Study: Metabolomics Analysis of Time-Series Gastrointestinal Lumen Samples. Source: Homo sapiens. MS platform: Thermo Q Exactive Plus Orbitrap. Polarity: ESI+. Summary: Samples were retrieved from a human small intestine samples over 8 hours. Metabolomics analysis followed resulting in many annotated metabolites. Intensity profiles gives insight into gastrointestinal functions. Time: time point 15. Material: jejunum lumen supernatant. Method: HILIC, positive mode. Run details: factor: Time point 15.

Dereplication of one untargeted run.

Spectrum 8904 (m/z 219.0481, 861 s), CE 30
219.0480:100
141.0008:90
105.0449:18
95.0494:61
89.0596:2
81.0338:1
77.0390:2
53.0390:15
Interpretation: The ion is C12H11O2S+. Class: Benzene and substituted derivatives. Estimated probability 1.00.
Fragment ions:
- 219.0480 C12H11O2S+ (precursor)
- 141.0008 C6H5O2S+ (C6H6 lost)
- 95.0494 C6H7O+
- 53.0390 C4H5+

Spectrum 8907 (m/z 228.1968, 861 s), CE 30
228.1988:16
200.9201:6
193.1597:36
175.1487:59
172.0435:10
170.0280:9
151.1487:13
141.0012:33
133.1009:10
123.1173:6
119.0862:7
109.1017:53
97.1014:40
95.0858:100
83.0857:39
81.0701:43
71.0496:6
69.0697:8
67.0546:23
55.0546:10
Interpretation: The ion is C13H26NO2+. Estimated probability 1.00.
Fragment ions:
- 228.1988 C13H26NO2+ (precursor)
- 193.1597 C13H21O+ (H2O + NH3 lost)
- 175.1487 C13H19+ (2 H2O + NH3 lost)
- 151.1487 C11H19+ (C2H7NO2 lost)
- 133.1009 C10H13+ (C3H13NO2 lost)
- 123.1173 C9H15+
- 119.0862 C9H11+
- 109.1017 C8H13+
- 97.1014 C7H13+
- 95.0858 C7H11+
- 83.0857 C6H11+
- 81.0701 C6H9+
- 71.0496 C4H7O+
- 69.0697 C5H9+
- 67.0546 C5H7+
- 55.0546 C4H7+

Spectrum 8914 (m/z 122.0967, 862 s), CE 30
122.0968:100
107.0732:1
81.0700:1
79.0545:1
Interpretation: The ion is C8H12N+. Possibly formed in the source. Estimated probability 1.00.
Fragment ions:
- 122.0968 C8H12N+ (precursor)
- 107.0732 C7H9N+•
- 81.0700 C6H9+ (C2H3N lost)
- 79.0545 C6H7+ (C2H5N lost)

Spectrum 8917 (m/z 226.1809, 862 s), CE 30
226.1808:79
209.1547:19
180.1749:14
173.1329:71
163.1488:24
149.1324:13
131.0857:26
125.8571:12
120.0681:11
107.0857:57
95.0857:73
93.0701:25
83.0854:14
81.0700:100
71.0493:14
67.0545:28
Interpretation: The ion is C13H24NO2+. Estimated probability 0.98.
Fragment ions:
- 226.1808 C13H24NO2+ (precursor)
- 209.1547 C13H21O2+ (NH3 lost)
- 180.1749 C12H22N+ (CH2O2 lost)
- 173.1329 C13H17+ (2 H2O + NH3 lost)
- 163.1488 C12H19+ (CH5NO2 lost)
- 149.1324 C11H17+ (C2H7NO2 lost)
- 131.0857 C10H11+ (C3H13NO2 lost)
- 107.0857 C8H11+
- 95.0857 C7H11+
- 93.0701 C7H9+
- 83.0854 C6H11+
- 81.0700 C6H9+
- 71.0493 C4H7O+
- 67.0545 C5H7+

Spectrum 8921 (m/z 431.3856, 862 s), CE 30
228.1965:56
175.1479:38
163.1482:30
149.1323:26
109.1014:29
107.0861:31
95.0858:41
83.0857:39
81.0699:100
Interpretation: The ion is best explained as C24H51N2O4+.
Fragment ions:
- 228.1965 C13H26NO2+
- 175.1479 C13H19+
- 163.1482 C12H19+
- 149.1323 C11H17+
- 109.1014 C8H13+
- 107.0861 C8H11+
- 95.0858 C7H11+
- 83.0857 C6H11+
- 81.0699 C6H9+

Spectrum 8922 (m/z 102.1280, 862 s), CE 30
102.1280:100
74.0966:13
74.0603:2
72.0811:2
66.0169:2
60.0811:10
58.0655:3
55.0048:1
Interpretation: The ion is C6H16N+. Estimated probability 1.00.
Fragment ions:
- 102.1280 C6H16N+ (precursor)
- 74.0966 C4H12N+ (C2H4 lost)
- 72.0811 C4H10N+ (C2H6 lost)
- 60.0811 C3H10N+ (C3H6 lost)
- 58.0655 C3H8N+ (C3H8 lost)

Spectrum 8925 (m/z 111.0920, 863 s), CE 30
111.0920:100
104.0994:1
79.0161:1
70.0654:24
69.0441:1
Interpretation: The ion is C6H11N2+. Estimated probability 0.99.
Fragment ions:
- 111.0920 C6H11N2+ (precursor)
- 70.0654 C4H8N+ (C2H3N lost)

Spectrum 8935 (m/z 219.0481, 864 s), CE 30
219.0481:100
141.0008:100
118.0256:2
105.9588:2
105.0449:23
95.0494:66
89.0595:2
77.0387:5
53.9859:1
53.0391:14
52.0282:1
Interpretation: C12H11O2S+; most likely C12H10O2S as [M+H]+. No structure assigned. Estimated probability 1.00.
Ranked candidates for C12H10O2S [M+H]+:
- Diphenylsulfone, O=S(=O)(c1ccccc1)c1ccccc1, p=0.47
- something else, p=0.53
Fragment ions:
- 219.0481 C12H11O2S+ (precursor)
- 141.0008 C6H5O2S+ (C6H6 lost)
- 95.0494 C6H7O+
- 77.0387 C6H5+
- 53.0391 C4H5+

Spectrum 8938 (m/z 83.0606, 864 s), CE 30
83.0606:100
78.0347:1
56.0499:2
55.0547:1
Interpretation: C4H7N2+; most likely C4H6N2 as [M+H]+. No structure assigned. Estimated probability 0.92.
Ranked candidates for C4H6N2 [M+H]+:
- Fomepizole, Cc1cn[nH]c1, p=0.35
- 4-methylimidazole, Cc1cnc[nH]1, p=0.05
- N-methylpyrazole, Cn1cccn1, p=0.04
- 5-methyl-1H-pyrazole, Cc1ccn[nH]1, p=0.03
- 1-Methylimidazole, Cn1ccnc1, p=0.03
- something else, p=0.50
Fragment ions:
- 83.0606 C4H7N2+ (precursor)
- 56.0499 C3H6N+ (HCN lost)

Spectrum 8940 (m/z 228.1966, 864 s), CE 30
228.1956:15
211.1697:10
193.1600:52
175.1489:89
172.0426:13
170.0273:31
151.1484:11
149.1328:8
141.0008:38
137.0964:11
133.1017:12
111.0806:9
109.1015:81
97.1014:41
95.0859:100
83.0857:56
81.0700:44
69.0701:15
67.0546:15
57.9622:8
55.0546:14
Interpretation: The ion is C13H26NO2+. Class: Fatty Acyls. Estimated probability 1.00.
Fragment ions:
- 228.1956 C13H26NO2+ (precursor)
- 211.1697 C13H23O2+ (NH3 lost)
- 193.1600 C13H21O+ (H2O + NH3 lost)
- 175.1489 C13H19+ (2 H2O + NH3 lost)
- 151.1484 C11H19+ (C2H7NO2 lost)
- 149.1328 C11H17+ (C2H9NO2 lost)
- 133.1017 C10H13+ (C3H13NO2 lost)
- 111.0806 C7H11O+
- 109.1015 C8H13+
- 97.1014 C7H13+
- 95.0859 C7H11+
- 83.0857 C6H11+
- 81.0700 C6H9+
- 69.0701 C5H9+
- 67.0546 C5H7+
- 55.0546 C4H7+

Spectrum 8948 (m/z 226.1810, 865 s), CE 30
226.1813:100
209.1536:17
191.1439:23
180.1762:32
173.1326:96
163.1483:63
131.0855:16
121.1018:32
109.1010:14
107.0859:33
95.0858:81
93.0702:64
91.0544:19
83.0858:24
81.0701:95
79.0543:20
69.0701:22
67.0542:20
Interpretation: The ion is C13H24NO2+. Estimated probability 0.98.
Fragment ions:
- 226.1813 C13H24NO2+ (precursor)
- 209.1536 C13H21O2+ (NH3 lost)
- 191.1439 C13H19O+ (H2O + NH3 lost)
- 173.1326 C13H17+ (2 H2O + NH3 lost)
- 163.1483 C12H19+ (CH5NO2 lost)
- 131.0855 C10H11+ (C3H13NO2 lost)
- 121.1018 C9H13+
- 109.1010 C8H13+
- 107.0859 C8H11+
- 95.0858 C7H11+
- 93.0702 C7H9+
- 91.0544 C7H7+
- 83.0858 C6H11+
- 81.0701 C6H9+
- 79.0543 C6H7+
- 69.0701 C5H9+
- 67.0542 C5H7+

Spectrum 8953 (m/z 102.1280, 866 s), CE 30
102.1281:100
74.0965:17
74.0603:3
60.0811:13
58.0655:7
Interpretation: The ion is C6H16N+. Estimated probability 1.00.
Fragment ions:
- 102.1281 C6H16N+ (precursor)
- 74.0965 C4H12N+ (C2H4 lost)
- 60.0811 C3H10N+ (C3H6 lost)
- 58.0655 C3H8N+ (C3H8 lost)

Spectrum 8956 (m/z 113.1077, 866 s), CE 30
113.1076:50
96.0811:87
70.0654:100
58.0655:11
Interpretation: C6H13N2+; most likely C6H12N2 as [M+H]+. No structure assigned. Estimated probability 0.96.
Fragment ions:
- 113.1076 C6H13N2+ (precursor)
- 96.0811 C6H10N+ (NH3 lost)
- 70.0654 C4H8N+ (C2H5N lost)
- 58.0655 C3H8N+ (C3H5N lost)

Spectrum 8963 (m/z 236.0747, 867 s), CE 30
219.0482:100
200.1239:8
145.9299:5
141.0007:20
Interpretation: The ion is C12H14NO2S+. Estimated probability 0.95.
Fragment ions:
- 219.0482 C12H11O2S+ (NH3 lost)
- 141.0007 C6H5O2S+ (C6H9N lost)

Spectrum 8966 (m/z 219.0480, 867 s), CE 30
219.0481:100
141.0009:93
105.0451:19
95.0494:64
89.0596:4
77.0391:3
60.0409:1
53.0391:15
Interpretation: The ion is C12H11O2S+. Class: Benzene and substituted derivatives. Estimated probability 1.00.
Fragment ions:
- 219.0481 C12H11O2S+ (precursor)
- 141.0009 C6H5O2S+ (C6H6 lost)
- 95.0494 C6H7O+
- 53.0391 C4H5+

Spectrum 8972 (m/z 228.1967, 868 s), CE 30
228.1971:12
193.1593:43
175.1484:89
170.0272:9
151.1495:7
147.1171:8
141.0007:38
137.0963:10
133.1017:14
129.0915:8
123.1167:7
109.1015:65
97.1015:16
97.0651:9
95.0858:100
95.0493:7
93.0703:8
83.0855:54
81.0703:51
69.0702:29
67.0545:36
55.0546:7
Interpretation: The ion is C13H26NO2+. Estimated probability 1.00.
Fragment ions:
- 228.1971 C13H26NO2+ (precursor)
- 193.1593 C13H21O+ (H2O + NH3 lost)
- 175.1484 C13H19+ (2 H2O + NH3 lost)
- 151.1495 C11H19+ (C2H7NO2 lost)
- 147.1171 C11H15+ (C2H11NO2 lost)
- 133.1017 C10H13+ (C3H13NO2 lost)
- 129.0915 C7H13O2+ (C6H13N lost)
- 123.1167 C9H15+
- 109.1015 C8H13+
- 97.1015 C7H13+
- 97.0651 C6H9O+
- 95.0858 C7H11+
- 95.0493 C6H7O+
- 93.0703 C7H9+
- 83.0855 C6H11+
- 81.0703 C6H9+
- 69.0702 C5H9+
- 67.0545 C5H7+
- 55.0546 C4H7+

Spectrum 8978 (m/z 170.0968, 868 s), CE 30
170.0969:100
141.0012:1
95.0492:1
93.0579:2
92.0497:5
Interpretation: The ion is C12H12N+. Estimated probability 1.00.
Fragment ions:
- 170.0969 C12H12N+ (precursor)
- 93.0579 C6H7N+•
- 92.0497 C6H6N+ (C6H6 lost)

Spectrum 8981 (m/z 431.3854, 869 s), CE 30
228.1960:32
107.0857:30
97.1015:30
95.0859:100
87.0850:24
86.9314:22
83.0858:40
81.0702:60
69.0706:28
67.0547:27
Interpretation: Formula only (level 4): ion C24H51N2O4+; adduct uncertain.
Fragment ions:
- 228.1960 C13H26NO2+
- 107.0857 C8H11+
- 97.1015 C7H13+
- 95.0859 C7H11+
- 83.0858 C6H11+
- 81.0702 C6H9+
- 69.0706 C5H9+
- 67.0547 C5H7+

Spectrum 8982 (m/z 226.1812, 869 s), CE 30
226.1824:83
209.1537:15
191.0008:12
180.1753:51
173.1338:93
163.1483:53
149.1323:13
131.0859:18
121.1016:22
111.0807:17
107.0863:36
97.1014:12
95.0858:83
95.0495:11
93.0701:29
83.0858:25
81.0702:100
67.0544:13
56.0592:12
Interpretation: The ion is C13H24NO2+. Estimated probability 0.98.
Fragment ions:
- 226.1824 C13H24NO2+ (precursor)
- 209.1537 C13H21O2+ (NH3 lost)
- 180.1753 C12H22N+ (CH2O2 lost)
- 173.1338 C13H17+ (2 H2O + NH3 lost)
- 163.1483 C12H19+ (CH5NO2 lost)
- 149.1323 C11H17+ (C2H7NO2 lost)
- 131.0859 C10H11+ (C3H13NO2 lost)
- 121.1016 C9H13+
- 111.0807 C7H11O+
- 107.0863 C8H11+
- 97.1014 C7H13+
- 95.0858 C7H11+
- 95.0495 C6H7O+
- 93.0701 C7H9+
- 83.0858 C6H11+
- 81.0702 C6H9+
- 67.0544 C5H7+

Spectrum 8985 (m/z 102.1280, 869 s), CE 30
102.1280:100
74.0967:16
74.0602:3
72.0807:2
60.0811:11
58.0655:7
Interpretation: The ion is C6H16N+. Estimated probability 1.00.
Fragment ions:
- 102.1280 C6H16N+ (precursor)
- 74.0967 C4H12N+ (C2H4 lost)
- 72.0807 C4H10N+ (C2H6 lost)
- 60.0811 C3H10N+ (C3H6 lost)
- 58.0655 C3H8N+ (C3H8 lost)
